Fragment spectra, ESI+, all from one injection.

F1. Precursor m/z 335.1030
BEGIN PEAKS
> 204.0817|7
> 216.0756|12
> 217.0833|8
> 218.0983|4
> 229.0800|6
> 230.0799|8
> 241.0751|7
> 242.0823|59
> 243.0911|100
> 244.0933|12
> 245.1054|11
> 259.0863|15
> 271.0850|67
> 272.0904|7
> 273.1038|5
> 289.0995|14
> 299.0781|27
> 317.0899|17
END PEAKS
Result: Likely formula C19H14N2O4 ([M+H]+, ion C19H15N2O4+). Confidence 0.96. Elutes at 12.9 min.
Fragment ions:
- 289.0995: C18H13N2O2+
- 273.1038: C18H13N2O+
- 271.0850: C15H13NO4+•
- 259.0863: C17H11N2O+
- 243.0911: C17H11N2+
- 242.0823: C14H12NO3+
- 241.0751: C17H9N2+
- 204.0817: C15H10N+

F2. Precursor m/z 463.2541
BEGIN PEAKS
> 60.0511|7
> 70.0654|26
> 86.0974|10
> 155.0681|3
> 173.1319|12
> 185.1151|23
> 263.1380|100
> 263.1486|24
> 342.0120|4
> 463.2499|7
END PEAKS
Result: Likely formula C23H34N4O6 ([M+H]+, ion C23H35N4O6+). Likely class: Polypeptides. Confidence 0.95. Elutes at 13.7 min.
Fragment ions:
- 263.1486: C12H23O6+
- 263.1380: C14H19N2O3+
- 173.1319: C13H17+
- 86.0974: C5H12N+
- 70.0654: C4H8N+
Candidates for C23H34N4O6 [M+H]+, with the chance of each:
- CCC(C)C(N)C(=O)NC(CO)C(=O)N1CCCC1C(=O)NC(Cc1ccccc1)C(=O)O (in silico) 5%
- CC(C)CC(N)C(=O)NC(CO)C(=O)N1CCCC1C(=O)NC(Cc1ccccc1)C(=O)O (in silico) 5%
- not listed 90%

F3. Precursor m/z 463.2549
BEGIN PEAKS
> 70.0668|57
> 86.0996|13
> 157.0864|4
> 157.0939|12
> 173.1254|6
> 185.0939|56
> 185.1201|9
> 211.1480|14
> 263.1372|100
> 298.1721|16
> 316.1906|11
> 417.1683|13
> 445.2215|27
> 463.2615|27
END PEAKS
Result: Likely formula C23H34N4O6 ([M+H]+, ion C23H35N4O6+). Likely class: Polypeptides. Confidence 0.95. Elutes at 12.9 min.
Fragment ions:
- 463.2615: precursor
- 445.2215: C23H31N3O6+•
- 316.1906: C19H26NO3+
- 211.1480: C16H19+
- 185.0939: C11H11N3+•
Candidates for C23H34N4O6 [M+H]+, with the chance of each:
- CCC(C)C(N)C(=O)NC(CO)C(=O)N1CCCC1C(=O)NC(Cc1ccccc1)C(=O)O (in silico) 5%
- CC(C)CC(N)C(=O)NC(CO)C(=O)N1CCCC1C(=O)NC(Cc1ccccc1)C(=O)O (in silico) 5%
- not listed 90%

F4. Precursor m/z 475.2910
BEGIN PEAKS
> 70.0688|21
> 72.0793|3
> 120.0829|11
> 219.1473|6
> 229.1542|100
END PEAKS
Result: Composition C25H39N4O5+; not identified further. Likely class: Polypeptides. Confidence 1.00. Elutes at 13.2 min.
Fragment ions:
- 229.1542: C11H21N2O3+

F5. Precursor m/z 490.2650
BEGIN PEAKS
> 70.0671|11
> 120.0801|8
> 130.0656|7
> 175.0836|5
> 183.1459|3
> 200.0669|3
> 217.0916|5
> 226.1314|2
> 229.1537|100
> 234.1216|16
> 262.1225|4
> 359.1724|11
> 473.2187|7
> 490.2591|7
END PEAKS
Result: Likely formula C24H35N5O6 ([M+H]+, ion C24H36N5O6+). Confidence 0.98. Elutes at 13.3 min.
Fragment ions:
- 359.1724: C18H23N4O4+
- 262.1225: C18H16NO+
- 175.0836: C5H11N4O3+
- 130.0656: C9H8N+
- 120.0801: C8H10N+
Candidates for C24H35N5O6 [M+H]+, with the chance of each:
- CCC(C)C(NC(=O)C1CCCN1C(=O)C(Cc1ccccc1)NC(=O)C(N)CC(N)=O)C(=O)O (in silico) 6%
- CC(C)CC(NC(=O)C1CCCN1C(=O)C(Cc1ccccc1)NC(=O)C(N)CC(N)=O)C(=O)O (in silico) 4%
- not listed 90%

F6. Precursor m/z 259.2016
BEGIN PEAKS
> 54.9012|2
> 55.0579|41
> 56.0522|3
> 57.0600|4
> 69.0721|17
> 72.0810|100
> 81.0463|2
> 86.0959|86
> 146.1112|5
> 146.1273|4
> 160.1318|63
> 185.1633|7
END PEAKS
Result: Composition C13H27N2O3+; not identified further. May be an in-source fragment. Confidence 0.97. Elutes at 13.2 min.
Fragment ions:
- 86.0959: C5H12N+
- 72.0810: C4H10N+

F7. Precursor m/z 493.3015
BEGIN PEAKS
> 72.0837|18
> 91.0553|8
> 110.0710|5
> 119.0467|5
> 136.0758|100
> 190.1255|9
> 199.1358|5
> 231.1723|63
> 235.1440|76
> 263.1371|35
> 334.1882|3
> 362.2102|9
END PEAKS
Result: Likely formula C25H40N4O6 ([M+H]+, ion C25H41N4O6+). Confidence 0.93. Elutes at 12.8 min.
Fragment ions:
- 235.1440: C13H19N2O2+
- 231.1723: C11H23N2O3+
- 136.0758: C8H10NO+
- 110.0710: C5H8N3+
- 91.0553: C7H7+
Candidates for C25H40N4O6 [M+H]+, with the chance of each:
- CCC(C)C(NC(=O)C(NC(=O)C(NC(=O)C(N)Cc1ccc(O)cc1)C(C)C)C(C)C)C(=O)O (in silico) 7%
- CC(C)CC(NC(=O)C(NC(=O)C(NC(=O)C(N)Cc1ccc(O)cc1)C(C)C)C(C)C)C(=O)O (in silico) 5%
- not listed 88%

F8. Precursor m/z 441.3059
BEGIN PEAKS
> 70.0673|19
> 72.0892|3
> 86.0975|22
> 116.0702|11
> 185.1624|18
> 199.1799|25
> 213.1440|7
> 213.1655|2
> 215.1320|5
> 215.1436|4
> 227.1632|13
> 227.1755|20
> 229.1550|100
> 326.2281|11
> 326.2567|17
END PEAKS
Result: Likely formula C22H40N4O5 ([M+H]+, ion C22H41N4O5+). Confidence 0.96. Elutes at 12.7 min.
Fragment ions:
- 229.1550: C11H21N2O3+
- 227.1755: C12H23N2O2+
- 199.1799: C11H23N2O+
- 116.0702: C5H10NO2+
- 86.0975: C5H12N+

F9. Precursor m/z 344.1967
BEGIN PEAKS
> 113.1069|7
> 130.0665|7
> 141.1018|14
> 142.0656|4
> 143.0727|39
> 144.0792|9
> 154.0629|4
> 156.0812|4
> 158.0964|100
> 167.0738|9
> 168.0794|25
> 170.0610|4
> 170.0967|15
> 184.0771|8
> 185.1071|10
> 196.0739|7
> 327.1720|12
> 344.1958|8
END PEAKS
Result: Likely formula C19H25N3O3 ([M+H]+, ion C19H26N3O3+). Confidence 1.00. Elutes at 13.7 min.
Fragment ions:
- 344.1958: precursor
- 327.1720: C19H23N2O3+
- 185.1071: C12H13N2+
- 184.0771: C12H10NO+
- 170.0967: C12H12N+
- 168.0794: C9H12O3+•
- 158.0964: C11H12N+
- 156.0812: C11H10N+
- 143.0727: C10H9N+•
- 142.0656: C10H8N+
- 141.1018: C7H13N2O+
- 130.0665: C9H8N+
- 113.1069: C6H13N2+
Candidates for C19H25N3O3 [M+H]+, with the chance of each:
- CC(C)CC(NC(=O)C1Cc2c([nH]c3ccccc23)C(C)N1)C(=O)O (in silico) 8%
- CCC(C)C(NC(=O)C1Cc2c([nH]c3ccccc23)C(C)N1)C(=O)O (in silico) 5%
- not listed 87%

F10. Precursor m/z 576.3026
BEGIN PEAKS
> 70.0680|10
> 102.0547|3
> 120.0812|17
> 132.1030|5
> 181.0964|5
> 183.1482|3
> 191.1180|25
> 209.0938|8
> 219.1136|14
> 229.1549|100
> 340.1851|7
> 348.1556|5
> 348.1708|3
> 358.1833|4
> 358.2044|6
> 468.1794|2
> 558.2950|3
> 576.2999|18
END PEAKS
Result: Likely formula C28H41N5O8 ([M+H]+, ion C28H42N5O8+). Likely class: Polypeptides. Confidence 0.98. Elutes at 12.4 min.
Fragment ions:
- 576.2999: precursor
- 358.2044: C21H28NO4+
- 348.1556: C17H22N3O5+
- 229.1549: C11H21N2O3+
- 219.1136: C12H15N2O2+
- 209.0938: C10H13N2O3+
- 191.1180: C11H15N2O+
- 132.1030: C6H14NO2+
- 120.0812: C8H10N+

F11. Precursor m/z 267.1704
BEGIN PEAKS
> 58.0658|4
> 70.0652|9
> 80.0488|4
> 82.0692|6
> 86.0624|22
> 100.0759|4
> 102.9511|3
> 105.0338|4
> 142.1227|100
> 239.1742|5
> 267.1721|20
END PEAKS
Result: Likely formula C14H22N2O3 ([M+H]+, ion C14H23N2O3+). Likely class: Carboxylic acids and derivatives. Confidence 0.93. Elutes at 12.6 min.
Fragment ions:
- 267.1721: precursor
- 239.1742: C13H23N2O2+
- 142.1227: C8H16NO+
- 105.0338: C7H5O+
- 100.0759: C5H10NO+
- 70.0652: C4H8N+

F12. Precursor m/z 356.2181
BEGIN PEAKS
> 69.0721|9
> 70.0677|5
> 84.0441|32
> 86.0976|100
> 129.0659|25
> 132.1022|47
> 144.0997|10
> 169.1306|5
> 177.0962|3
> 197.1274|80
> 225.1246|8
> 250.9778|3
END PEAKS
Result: Composition C17H30N3O5+; not identified further. Confidence 1.00. Elutes at 13.0 min.
Fragment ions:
- 225.1246: C11H17N2O3+
- 197.1274: C10H17N2O2+
- 132.1022: C6H14NO2+
- 129.0659: C5H9N2O2+
- 86.0976: C5H12N+
- 84.0441: C4H6NO+

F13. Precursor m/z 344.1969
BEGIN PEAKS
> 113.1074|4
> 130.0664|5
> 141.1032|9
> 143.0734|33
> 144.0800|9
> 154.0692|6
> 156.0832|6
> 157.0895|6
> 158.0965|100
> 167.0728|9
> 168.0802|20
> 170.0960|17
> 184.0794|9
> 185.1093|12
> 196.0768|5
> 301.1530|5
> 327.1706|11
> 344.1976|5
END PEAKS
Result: Likely formula C19H25N3O3 ([M+H]+, ion C19H26N3O3+). Confidence 0.98. Elutes at 13.0 min.
Fragment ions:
- 344.1976: precursor
- 327.1706: C19H23N2O3+
- 301.1530: C17H21N2O3+
- 196.0768: C13H10NO+
- 170.0960: C12H12N+
- 168.0802: C12H10N+
- 158.0965: C11H12N+
- 144.0800: C10H10N+
- 143.0734: C10H9N+•
- 141.1032: C7H13N2O+
- 130.0664: C9H8N+
- 113.1074: C6H13N2+
Candidates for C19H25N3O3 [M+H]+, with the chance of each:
- CC(C)CC(NC(=O)C1Cc2c([nH]c3ccccc23)C(C)N1)C(=O)O (in silico) 8%
- CCC(C)C(NC(=O)C1Cc2c([nH]c3ccccc23)C(C)N1)C(=O)O (in silico) 5%
- not listed 87%

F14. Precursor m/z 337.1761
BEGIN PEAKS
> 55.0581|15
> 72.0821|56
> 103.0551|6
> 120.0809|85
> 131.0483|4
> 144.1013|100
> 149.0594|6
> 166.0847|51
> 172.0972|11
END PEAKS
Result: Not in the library, but it fragments like Glu-Val-Phe (CC(C)C(NC(=O)C(N)CCC(=O)O)C(=O)NC(Cc1ccccc1)C(=O)O) offset by -57.0215 = -C2H3NO. That gives C17H24N2O5 ([M+H]+). Suggests a glycine residue removed. The formula is firmer than the structure. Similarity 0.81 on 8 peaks. Elutes at 13.9 min.
Fragment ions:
- 172.0972: C8H14NO3+
- 149.0594: C9H9O2+
- 144.1013: C7H14NO2+
- 131.0483: C9H7O+
- 120.0809: C8H10N+
- 72.0821: C4H10N+

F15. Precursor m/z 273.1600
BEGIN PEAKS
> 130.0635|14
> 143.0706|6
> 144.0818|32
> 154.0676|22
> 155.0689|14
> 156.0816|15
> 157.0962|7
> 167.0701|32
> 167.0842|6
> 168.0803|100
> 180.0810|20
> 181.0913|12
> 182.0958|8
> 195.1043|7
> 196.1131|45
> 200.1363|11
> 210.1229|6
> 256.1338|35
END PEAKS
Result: Composition C16H21N2O2+; not identified further. Confidence 0.93. Elutes at 13.5 min.
Fragment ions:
- 256.1338: C16H18NO2+
- 196.1131: C14H14N+
- 182.0958: C13H12N+
- 180.0810: C13H10N+
- 168.0803: C12H10N+
- 156.0816: C11H10N+
- 144.0818: C10H10N+

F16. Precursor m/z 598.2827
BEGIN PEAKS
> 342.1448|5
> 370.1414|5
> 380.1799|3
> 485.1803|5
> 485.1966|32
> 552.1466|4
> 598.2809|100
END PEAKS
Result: Likely formula C28H41N5O8 ([M+Na]+, ion C28H41N5NaO8+). Likely class: Polypeptides. Another ion of the same compound would help confirm this. Confidence 0.93. Elutes at 12.4 min.
Fragment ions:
- 598.2809: precursor
- 370.1414: C19H20N3O5+

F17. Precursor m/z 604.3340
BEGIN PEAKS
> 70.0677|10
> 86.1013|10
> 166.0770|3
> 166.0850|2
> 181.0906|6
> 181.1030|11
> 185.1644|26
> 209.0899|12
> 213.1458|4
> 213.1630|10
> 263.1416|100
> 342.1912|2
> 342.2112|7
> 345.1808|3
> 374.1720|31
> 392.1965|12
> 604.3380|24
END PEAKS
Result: Likely formula C30H45N5O8 ([M+H]+, ion C30H46N5O8+). Confidence 0.95. Elutes at 13.5 min.
Fragment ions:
- 604.3380: precursor
- 392.1965: C18H26N5O5+
- 374.1720: C19H24N3O5+
- 213.1630: C16H21+
- 185.1644: C10H21N2O+

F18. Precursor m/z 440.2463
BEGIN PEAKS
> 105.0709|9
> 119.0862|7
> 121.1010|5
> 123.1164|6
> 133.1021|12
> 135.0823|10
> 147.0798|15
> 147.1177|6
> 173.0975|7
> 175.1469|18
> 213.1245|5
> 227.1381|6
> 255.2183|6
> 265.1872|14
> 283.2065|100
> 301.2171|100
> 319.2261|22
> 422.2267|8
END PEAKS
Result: Likely formula C23H37NO5S ([M+H]+, ion C23H38NO5S+). Confidence 0.95. Elutes at 13.7 min.
Fragment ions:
- 319.2261: C20H31O3+
- 301.2171: C20H29O2+
- 283.2065: C20H27O+
- 173.0975: C12H13O+
- 147.1177: C11H15+
- 147.0798: C10H11O+
- 133.1021: C10H13+
- 123.1164: C9H15+
- 121.1010: C9H13+
- 119.0862: C9H11+
- 105.0709: C8H9+
Candidates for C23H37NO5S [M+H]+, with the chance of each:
- LTE4, CCCCCC=CCC=CC=CC=CC(SCC(N)C(=O)O)C(O)CCCC(=O)O 15%
- not listed 85%

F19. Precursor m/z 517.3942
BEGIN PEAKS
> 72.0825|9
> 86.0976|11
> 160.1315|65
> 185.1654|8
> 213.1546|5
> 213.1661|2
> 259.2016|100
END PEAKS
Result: Composition C26H53N4O6+; not identified further. Likely class: Carboxylic acids and derivatives. Confidence 0.99. Elutes at 13.3 min.
Fragment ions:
- 259.2016: C13H27N2O3+
- 185.1654: C10H21N2O+
- 86.0976: C5H12N+

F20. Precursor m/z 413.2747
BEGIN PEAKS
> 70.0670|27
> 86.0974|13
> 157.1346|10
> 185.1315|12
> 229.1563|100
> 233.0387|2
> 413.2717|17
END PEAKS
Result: Likely formula C20H36N4O5 ([M+H]+, ion C20H37N4O5+). Likely class: Polypeptides. Confidence 0.98. Elutes at 12.4 min.
Fragment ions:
- 413.2717: precursor
- 229.1563: C11H21N2O3+
- 185.1315: C14H17+
- 157.1346: C8H17N2O+
- 86.0974: C5H12N+

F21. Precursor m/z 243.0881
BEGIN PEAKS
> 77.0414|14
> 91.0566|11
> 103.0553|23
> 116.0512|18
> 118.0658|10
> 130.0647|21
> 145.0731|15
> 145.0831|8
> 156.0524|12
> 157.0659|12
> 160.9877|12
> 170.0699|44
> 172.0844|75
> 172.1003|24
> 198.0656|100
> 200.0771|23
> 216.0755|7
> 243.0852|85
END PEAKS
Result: Putatively lumichrome (C12H10N4O2, [M+H]+): c1(C)cc2nc3[nH]c(=O)[nH]c(=O)c3nc2cc1C. Belongs to Pteridines and derivatives. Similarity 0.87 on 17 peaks. Elutes at 12.7 min.
Fragment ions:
- 198.0656: C11H8N3O+
- 130.0647: C9H8N+
- 118.0658: C8H8N+
- 103.0553: C8H7+

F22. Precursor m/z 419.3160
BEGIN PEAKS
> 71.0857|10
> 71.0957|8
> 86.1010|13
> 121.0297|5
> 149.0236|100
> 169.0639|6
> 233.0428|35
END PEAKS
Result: Composition C26H43O4+; not identified further. Likely class: Benzene and substituted derivatives. Confidence 0.98. Elutes at 12.5 min.
Fragment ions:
- 169.0639: C12H9O+
- 149.0236: C8H5O3+
- 121.0297: C7H5O2+
- 71.0857: C5H11+
Candidates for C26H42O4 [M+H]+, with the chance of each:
- Octyl decyl phthalate, CCCCCCCCCCOC(=O)c1ccccc1C(=O)OCCCCCCCC 11%
- Di(2-nonyl) phthalate, CCCCCCCC(C)OC(=O)c1ccccc1C(=O)OC(C)CCCCCCC 7%
- bis(4,5-dimethylheptyl) benzene-1,2-dicarboxylate, CCC(C)C(C)CCCOC(=O)c1ccccc1C(=O)OCCCC(C)C(C)CC 6%
- Diisononyl phthalate, CC(C)CCCCCCOC(=O)c1ccccc1C(=O)OCCCCCCC(C)C 5%
- Dinonyl phthalate, CCCCCCCCCOC(=O)c1ccccc1C(=O)OCCCCCCCCC 4%
- not listed 67%

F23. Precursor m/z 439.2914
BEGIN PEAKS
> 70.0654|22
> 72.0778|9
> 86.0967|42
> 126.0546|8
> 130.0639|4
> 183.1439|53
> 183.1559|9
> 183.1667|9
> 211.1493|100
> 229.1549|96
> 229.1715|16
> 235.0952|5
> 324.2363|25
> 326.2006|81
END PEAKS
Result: Likely formula C22H38N4O5 ([M+H]+, ion C22H39N4O5+). Likely class: Polypeptides. Confidence 0.96. Elutes at 12.4 min.
Fragment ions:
- 326.2006: C20H26N2O2+•
- 229.1715: C15H21N2+
- 229.1549: C11H21N2O3+
- 211.1493: C16H19+
- 126.0546: C6H8NO2+
- 86.0967: C5H12N+
- 70.0654: C4H8N+
Candidates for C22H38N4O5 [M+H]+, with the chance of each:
- CC(C)CC(N)C(=O)N1CCCC1C(=O)N1CCCC1C(=O)NC(CC(C)C)C(=O)O 12%
- CCC(C)C(NC(=O)C1CCCN1C(=O)C1CCCN1C(=O)C(N)CC(C)C)C(=O)O (in silico) 7%
- CCC(C)C(N)C(=O)N1CCCC1C(=O)N1CCCC1C(=O)NC(C(=O)O)C(C)CC (in silico) 4%
- not listed 77%

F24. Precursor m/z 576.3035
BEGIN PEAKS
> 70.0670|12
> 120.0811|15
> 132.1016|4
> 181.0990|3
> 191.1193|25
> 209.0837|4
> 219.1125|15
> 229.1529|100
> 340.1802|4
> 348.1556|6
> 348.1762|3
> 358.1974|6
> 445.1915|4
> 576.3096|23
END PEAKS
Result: Likely formula C28H41N5O8 ([M+H]+, ion C28H42N5O8+). Likely class: Polypeptides. Confidence 0.99. Elutes at 12.9 min.
Fragment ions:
- 576.3096: precursor
- 358.1974: C16H28N3O6+
- 348.1556: C17H22N3O5+
- 219.1125: C12H15N2O2+
- 191.1193: C11H15N2O+
- 120.0811: C8H10N+

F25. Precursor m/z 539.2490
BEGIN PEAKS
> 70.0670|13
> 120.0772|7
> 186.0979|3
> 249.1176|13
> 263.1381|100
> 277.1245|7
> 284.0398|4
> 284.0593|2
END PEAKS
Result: Composition C28H35N4O7+; not identified further. Likely class: Polypeptides. Confidence 0.99. Elutes at 13.5 min.
Fragment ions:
- 277.1245: C19H17O2+
- 263.1381: C14H19N2O3+
- 120.0772: C3H10N3O2+

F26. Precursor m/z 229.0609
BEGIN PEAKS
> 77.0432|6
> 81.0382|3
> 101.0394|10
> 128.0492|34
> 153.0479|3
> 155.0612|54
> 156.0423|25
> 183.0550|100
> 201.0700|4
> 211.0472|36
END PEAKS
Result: Likely formula C12H8N2O3 ([M+H]+, ion C12H9N2O3+). Confidence 1.00. Elutes at 13.9 min.
Fragment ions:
- 183.0550: C11H7N2O+
- 155.0612: C10H7N2+
- 128.0492: C9H6N+
- 101.0394: C8H5+

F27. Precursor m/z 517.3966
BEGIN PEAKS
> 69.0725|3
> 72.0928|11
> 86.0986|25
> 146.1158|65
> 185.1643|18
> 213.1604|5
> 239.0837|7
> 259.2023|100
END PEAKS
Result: Composition C26H53N4O6+; not identified further. Likely class: Carboxylic acids and derivatives. Confidence 0.98. Elutes at 12.8 min.
Fragment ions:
- 259.2023: C13H27N2O3+
- 213.1604: C11H21N2O2+
- 185.1643: C10H21N2O+

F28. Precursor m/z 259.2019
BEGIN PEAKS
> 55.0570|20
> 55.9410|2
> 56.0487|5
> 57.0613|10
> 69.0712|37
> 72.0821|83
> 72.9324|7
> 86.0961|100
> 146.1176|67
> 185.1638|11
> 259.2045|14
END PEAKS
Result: Likely formula C13H26N2O3 ([M+H]+, ion C13H27N2O3+). Likely class: Carboxylic acids and derivatives. Confidence 0.99. Elutes at 12.8 min.
Fragment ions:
- 259.2045: precursor
- 185.1638: C10H21N2O+
- 146.1176: C7H16NO2+
- 86.0961: C5H12N+
- 72.0821: C4H10N+
- 69.0712: C5H9+
- 56.0487: C3H6N+
Candidates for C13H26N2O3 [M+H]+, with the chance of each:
- CCOC(=O)C(NC(=O)C(N)C(C)CC)C(C)C (in silico) 17%
- not listed 83%

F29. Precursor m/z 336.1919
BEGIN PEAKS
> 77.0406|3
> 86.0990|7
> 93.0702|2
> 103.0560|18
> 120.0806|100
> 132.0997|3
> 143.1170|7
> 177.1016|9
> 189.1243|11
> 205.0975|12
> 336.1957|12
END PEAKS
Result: Likely formula C17H25N3O4 ([M+H]+, ion C17H26N3O4+). Likely class: Polypeptides. Confidence 1.00. Elutes at 12.3 min.
Fragment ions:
- 336.1957: precursor
- 205.0975: C11H13N2O2+
- 189.1243: C8H17N2O3+
- 177.1016: C10H13N2O+
- 143.1170: C7H15N2O+
- 120.0806: C8H10N+
Candidates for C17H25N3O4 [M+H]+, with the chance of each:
- Phe-Gly-Leu, CC(C)CC(NC(=O)CNC(=O)C(N)Cc1ccccc1)C(=O)O 46%
- Phe-Gly-Ile, CCC(C)C(NC(=O)CNC(=O)C(N)Cc1ccccc1)C(=O)O 5%
- not listed 49%

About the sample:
Source given for the study: vinegar
Mass spectrometer: Agilent 5977B,  TripleTOF5600
Material: commercial vinegar
Data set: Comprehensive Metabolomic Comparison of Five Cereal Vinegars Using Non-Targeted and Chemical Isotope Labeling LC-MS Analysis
